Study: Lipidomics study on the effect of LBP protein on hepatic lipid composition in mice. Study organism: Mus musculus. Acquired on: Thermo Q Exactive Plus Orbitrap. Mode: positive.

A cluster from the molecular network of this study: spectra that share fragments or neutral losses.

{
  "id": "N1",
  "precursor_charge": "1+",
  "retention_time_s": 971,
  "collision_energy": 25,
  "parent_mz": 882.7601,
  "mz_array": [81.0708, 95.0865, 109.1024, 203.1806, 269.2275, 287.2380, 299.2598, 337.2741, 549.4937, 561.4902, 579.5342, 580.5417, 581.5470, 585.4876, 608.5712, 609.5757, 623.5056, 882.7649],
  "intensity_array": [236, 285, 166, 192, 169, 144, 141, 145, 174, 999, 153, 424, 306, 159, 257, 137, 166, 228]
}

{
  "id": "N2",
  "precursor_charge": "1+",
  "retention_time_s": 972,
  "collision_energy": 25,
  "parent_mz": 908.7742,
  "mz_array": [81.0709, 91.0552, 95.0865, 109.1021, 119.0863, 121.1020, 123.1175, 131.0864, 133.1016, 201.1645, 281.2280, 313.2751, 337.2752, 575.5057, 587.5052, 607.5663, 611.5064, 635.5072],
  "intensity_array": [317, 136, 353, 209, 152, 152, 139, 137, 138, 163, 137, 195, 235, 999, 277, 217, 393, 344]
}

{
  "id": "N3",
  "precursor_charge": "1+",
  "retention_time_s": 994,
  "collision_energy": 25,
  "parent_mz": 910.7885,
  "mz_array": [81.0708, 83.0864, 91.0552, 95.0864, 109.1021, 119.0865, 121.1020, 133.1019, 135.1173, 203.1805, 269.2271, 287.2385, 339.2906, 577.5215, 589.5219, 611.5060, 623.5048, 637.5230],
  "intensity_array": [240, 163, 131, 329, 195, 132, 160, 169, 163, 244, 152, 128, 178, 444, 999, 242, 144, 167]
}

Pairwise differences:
N3 - N2: 2.0143 (+H2)
N3 - N1: 28.0284 (+C2H4)

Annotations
N3: Lipid: TG 55:6 (C58H100O6, [M+NH4]+).
N2: triacylglycerol; TG 55:7; C58H98O6; [M+NH4]+. Sum composition; the individual chains are not resolved.
N1: Likely formula C56H96O6 ([M+NH4]+, ion C56H100NO6+). Likely class: Glycerolipids. Confidence 0.96.
